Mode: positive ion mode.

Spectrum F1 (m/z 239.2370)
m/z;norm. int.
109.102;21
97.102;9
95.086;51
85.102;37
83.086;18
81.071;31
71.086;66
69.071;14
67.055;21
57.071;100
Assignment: The ion is C16H31O+. Class: Fatty Acyls. Elutes at 2604 s.

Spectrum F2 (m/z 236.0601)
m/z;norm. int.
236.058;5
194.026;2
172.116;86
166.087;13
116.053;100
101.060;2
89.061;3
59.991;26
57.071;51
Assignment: No confident match or formula. Elutes at 2588 s.

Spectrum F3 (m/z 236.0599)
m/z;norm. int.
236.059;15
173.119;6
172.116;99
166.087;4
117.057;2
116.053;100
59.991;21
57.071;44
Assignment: Unassigned. Elutes at 2600 s.

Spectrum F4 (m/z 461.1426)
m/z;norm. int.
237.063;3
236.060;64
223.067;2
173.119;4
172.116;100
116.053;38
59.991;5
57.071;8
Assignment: No confident match or formula. Elutes at 2542 s.

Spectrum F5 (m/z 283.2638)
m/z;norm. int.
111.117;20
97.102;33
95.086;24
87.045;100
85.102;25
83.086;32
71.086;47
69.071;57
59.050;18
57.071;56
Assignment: Peaks explained: 97.102 C7H13+, 87.045 C4H7O2+, 83.086 C6H11+, 71.086 C5H11+, 69.071 C5H9+, 57.071 C4H9+. The ion is C18H35O2+. Elutes at 2526 s.

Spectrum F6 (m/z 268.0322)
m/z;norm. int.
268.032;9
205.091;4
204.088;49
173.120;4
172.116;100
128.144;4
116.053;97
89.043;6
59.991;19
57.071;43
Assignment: No annotation. Elutes at 2553 s.

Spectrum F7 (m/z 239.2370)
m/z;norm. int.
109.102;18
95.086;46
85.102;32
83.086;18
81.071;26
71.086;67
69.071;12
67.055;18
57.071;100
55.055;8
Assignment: The ion is C16H31O+. Class: Fatty Acyls. Elutes at 2622 s.

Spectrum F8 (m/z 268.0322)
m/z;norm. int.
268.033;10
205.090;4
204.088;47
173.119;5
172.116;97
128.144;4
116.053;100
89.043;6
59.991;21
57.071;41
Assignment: Not annotated. Elutes at 2560 s.

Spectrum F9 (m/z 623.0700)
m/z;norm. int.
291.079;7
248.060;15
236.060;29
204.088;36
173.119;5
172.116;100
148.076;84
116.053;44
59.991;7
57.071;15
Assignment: No annotation. Elutes at 2565 s.

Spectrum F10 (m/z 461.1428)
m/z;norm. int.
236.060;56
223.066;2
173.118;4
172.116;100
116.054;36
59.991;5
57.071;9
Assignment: Not annotated. Elutes at 2540 s.

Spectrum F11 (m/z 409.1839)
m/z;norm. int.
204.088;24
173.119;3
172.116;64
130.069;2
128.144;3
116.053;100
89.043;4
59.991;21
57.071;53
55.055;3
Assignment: Unassigned. Elutes at 2601 s.

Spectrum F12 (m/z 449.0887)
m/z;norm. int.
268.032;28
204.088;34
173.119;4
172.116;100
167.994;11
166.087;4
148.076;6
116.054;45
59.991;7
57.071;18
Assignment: Not annotated. Elutes at 2556 s.

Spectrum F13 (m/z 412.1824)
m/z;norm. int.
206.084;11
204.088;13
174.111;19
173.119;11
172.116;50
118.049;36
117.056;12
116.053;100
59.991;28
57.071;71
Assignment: No confident match or formula. Elutes at 2614 s.

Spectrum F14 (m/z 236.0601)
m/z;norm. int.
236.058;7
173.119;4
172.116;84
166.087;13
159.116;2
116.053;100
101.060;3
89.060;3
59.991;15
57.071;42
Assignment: No confident match or formula. Elutes at 2584 s.

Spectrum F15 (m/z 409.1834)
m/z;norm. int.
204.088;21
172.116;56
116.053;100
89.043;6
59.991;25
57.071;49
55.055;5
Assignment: Unknown. Elutes at 2621 s.

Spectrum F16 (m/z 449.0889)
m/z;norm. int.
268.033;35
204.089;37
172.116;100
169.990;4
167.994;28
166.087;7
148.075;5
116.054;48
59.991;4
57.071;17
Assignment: Unassigned. Elutes at 2563 s.

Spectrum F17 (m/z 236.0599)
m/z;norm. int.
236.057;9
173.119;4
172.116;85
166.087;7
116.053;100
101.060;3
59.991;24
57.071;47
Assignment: Not annotated. Elutes at 2529 s.

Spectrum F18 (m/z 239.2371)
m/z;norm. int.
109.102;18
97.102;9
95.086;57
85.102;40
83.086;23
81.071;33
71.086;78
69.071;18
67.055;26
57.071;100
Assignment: Peaks explained: 95.086 C7H11+, 71.086 C5H11+, 57.071 C4H9+. The ion is C16H31O+. Elutes at 2610 s.

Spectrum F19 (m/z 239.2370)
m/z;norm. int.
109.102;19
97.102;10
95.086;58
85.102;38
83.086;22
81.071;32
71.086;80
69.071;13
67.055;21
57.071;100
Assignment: Main product ions: 71.086 C5H11+, 57.071 C4H9+. The ion is C16H31O+. Elutes at 2610 s.

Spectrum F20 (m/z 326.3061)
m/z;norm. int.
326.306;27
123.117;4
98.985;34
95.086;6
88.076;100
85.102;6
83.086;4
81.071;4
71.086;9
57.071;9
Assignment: Fragments: 95.086 C7H11+, 88.076 C4H10NO+, 71.086 C5H11+, 57.071 C4H9+. The ion is C20H40NO2+. Elutes at 2595 s.

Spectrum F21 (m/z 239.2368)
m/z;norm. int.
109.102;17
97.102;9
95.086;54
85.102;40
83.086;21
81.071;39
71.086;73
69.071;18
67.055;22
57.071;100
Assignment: The ion is C16H31O+. Elutes at 2622 s.

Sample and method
Source given for the study: environmental samples
Sample: method: hydroxyl derivatization
Dataset: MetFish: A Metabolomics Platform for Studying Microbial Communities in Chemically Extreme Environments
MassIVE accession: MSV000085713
